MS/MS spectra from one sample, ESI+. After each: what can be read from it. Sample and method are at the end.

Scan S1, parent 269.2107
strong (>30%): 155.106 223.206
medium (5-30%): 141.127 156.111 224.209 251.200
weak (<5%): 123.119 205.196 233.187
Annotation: Ion formula C16H29O3+; adduct and structure open. RT = 295 s.
Peaks:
  251.200 C16H27O2+ (loss of H2O)
  223.206 C15H27O+ (loss of CH2O2)
  155.106 C9H15O2+
  141.127 C9H17O+

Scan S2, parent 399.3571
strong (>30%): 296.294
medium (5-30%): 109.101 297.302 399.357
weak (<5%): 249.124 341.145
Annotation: C23H47N2O3+; most likely C23H46N2O3 as [M+H]+. No structure assigned. RT = 296 s.
Candidates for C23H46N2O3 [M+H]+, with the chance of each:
  pendecamaine, CCCCCCCCCCCCCCCC(=O)NCCC[N+](C)(C)CC(=O)[O-] 0.47
  not listed 0.53
Peaks:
  399.357 C23H47N2O3+ precursor
  296.294 C19H38NO+
  109.101 C8H13+

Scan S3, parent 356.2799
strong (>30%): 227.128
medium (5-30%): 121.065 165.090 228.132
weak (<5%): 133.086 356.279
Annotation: Ion formula C20H38NO4+; adduct and structure open. Class: Benzene and substituted derivatives. RT = 334 s.
Peaks:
  356.279 C20H38NO4+ precursor
  227.128 C12H19O4+
  165.090 C10H13O2+
  121.065 C8H9O+

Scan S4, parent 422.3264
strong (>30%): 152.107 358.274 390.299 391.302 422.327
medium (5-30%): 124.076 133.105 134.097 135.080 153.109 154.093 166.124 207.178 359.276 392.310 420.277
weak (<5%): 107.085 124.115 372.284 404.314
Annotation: Ion formula C25H44NO4+; adduct and structure open. RT = 392 s.
Peaks:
  422.327 C25H44NO4+ precursor
  404.314 C25H42NO3+ (loss of H2O)
  390.299 C24H40NO3+ (loss of CH4O)
  358.274 C23H36NO2+ (loss of C2H8O2)
  152.107 C9H14NO+
  135.080 C9H11O+
  134.097 C9H12N+
  124.076 C7H10NO+
  107.085 C8H11+

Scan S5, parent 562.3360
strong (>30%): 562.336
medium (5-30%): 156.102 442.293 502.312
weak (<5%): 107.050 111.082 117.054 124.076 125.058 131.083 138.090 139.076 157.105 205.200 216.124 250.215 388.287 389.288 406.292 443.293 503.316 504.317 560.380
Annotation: C29H49NNaO8+; most likely C29H49NO8 as [M+Na]+. No structure assigned. RT = 396 s.
Peaks:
  562.336 C29H49NNaO8+ precursor
  502.312 C27H45NNaO6+ (loss of C2H4O2)
  406.292 C22H41NNaO4+
  389.288 C21H41O6+
  388.287 C24H38NO3+
  216.124 C10H18NO4+
  156.102 C8H14NO2+
  139.076 C8H11O2+
  138.090 C8H12NO+
  124.076 C7H10NO+
  117.054 C5H9O3+

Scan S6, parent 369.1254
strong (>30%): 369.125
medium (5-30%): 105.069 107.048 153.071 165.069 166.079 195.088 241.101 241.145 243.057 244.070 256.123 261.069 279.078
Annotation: Ion formula C21H22O4P+; adduct and structure open. RT = 417 s.
Peaks:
  369.125 C21H22O4P+ precursor
  279.078 C14H16O4P+ (loss of C7H6)
  256.123 C20H16+•
  241.101 C19H13+
  166.079 C13H10+•
  165.069 C6H14O3P+
  153.071 C12H9+
  107.048 C7H7O+

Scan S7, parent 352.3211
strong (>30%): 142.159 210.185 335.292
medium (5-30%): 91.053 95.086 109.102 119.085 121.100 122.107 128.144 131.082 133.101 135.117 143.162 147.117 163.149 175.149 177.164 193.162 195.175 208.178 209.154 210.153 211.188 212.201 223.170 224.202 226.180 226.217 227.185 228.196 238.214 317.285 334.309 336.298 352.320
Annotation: C22H42NO2+; most likely C22H41NO2 as [M+H]+. No structure assigned. RT = 444 s.
Peaks:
  352.320 C22H42NO2+ precursor
  335.292 C22H39O2+ (loss of NH3)
  334.309 C22H40NO+ (loss of H2O)
  317.285 C22H37O+ (loss of H2O + NH3)
  228.196 C13H26NO2+
  226.217 C14H28NO+
  226.180 C13H24NO2+
  224.202 C14H26NO+
  223.170 C14H23O2+
  212.201 C13H26NO+
  210.185 C13H24NO+
  209.154 C13H21O2+
  195.175 C13H23O+
  177.164 C13H21+
  163.149 C12H19+
  147.117 C11H15+
  142.159 C9H20N+
  135.117 C10H15+
  133.101 C10H13+
  128.144 C8H18N+
  121.100 C9H13+
  119.085 C9H11+
  109.102 C8H13+
  95.086 C7H11+
  91.053 C7H7+

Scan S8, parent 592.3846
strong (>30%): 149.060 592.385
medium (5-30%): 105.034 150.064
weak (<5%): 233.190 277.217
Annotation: C33H54NO8+; most likely C33H50O8 as [M+NH4]+. No structure assigned. RT = 486 s.
Candidates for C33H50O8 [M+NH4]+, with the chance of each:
  CCCCCCCCc1ccc(OCCOCCOCCOCCOCCOCCOC(=O)c2ccccc2)cc1 0.16
  CC(C)(C)CC(C)(C)c1ccc(OCCOCCOCCOCCOCCOCCOC(=O)c2ccccc2)cc1 (in silico) 0.15
  not listed 0.69
Peaks:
  592.385 C33H54NO8+ precursor
  233.190 C16H25O+
  149.060 C9H9O2+
  105.034 C7H5O+

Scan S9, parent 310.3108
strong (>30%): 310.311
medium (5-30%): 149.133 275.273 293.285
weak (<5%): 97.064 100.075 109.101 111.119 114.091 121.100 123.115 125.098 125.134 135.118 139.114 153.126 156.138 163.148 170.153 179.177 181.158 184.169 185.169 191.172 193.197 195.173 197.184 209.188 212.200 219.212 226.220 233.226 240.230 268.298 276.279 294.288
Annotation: Best ion formula, uncertain: C20H40NO+. RT = 543 s.
Peaks:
  310.311 C20H40NO+ precursor
  293.285 C20H37O+ (loss of NH3)
  275.273 C20H35+ (loss of H2O + NH3)
  233.226 C17H29+ (loss of C3H11NO)
  212.200 C13H26NO+ (loss of C7H14)
  209.188 C14H25O+
  184.169 C11H22NO+
  181.158 C12H21O+
  170.153 C10H20NO+
  163.148 C12H19+
  156.138 C9H18NO+
  153.126 C10H17O+
  149.133 C11H17+
  135.118 C10H15+
  121.100 C9H13+
  114.091 C6H12NO+
  109.101 C8H13+
  100.075 C5H10NO+
  97.064 C6H9O+

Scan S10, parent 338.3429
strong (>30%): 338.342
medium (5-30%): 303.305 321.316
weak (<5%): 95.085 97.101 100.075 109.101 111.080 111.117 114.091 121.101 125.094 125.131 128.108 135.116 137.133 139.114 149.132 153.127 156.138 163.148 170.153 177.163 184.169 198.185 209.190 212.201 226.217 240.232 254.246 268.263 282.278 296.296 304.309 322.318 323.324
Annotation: Ion formula C22H44NO+; adduct and structure open. RT = 603 s.
Peaks:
  338.342 C22H44NO+ precursor
  321.316 C22H41O+ (loss of NH3)
  303.305 C22H39+ (loss of H2O + NH3)
  296.296 C19H38NO+ (loss of C3H6)
  282.278 C18H36NO+ (loss of C4H8)
  268.263 C17H34NO+ (loss of C5H10)
  240.232 C15H30NO+ (loss of C7H14)
  226.217 C14H28NO+
  212.201 C13H26NO+
  209.190 C14H25O+
  198.185 C12H24NO+
  184.169 C11H22NO+
  177.163 C13H21+
  170.153 C10H20NO+
  163.148 C12H19+
  156.138 C9H18NO+
  153.127 C10H17O+
  149.132 C11H17+
  137.133 C10H17+
  135.116 C10H15+
  128.108 C7H14NO+
  121.101 C9H13+
  114.091 C6H12NO+
  111.117 C8H15+
  111.080 C7H11O+
  109.101 C8H13+
  100.075 C5H10NO+
  97.101 C7H13+
  95.085 C7H11+

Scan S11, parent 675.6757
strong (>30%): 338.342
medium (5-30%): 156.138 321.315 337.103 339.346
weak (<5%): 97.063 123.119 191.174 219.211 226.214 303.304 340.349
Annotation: Ion formula C44H87N2O2+; adduct and structure open. RT = 603 s.
Peaks:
  338.342 C22H44NO+
  321.315 C22H41O+
  156.138 C9H18NO+

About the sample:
Species: Cyanobacteria
Instrument: maXis
Study: Cyanobacteria Plate 32 33 34
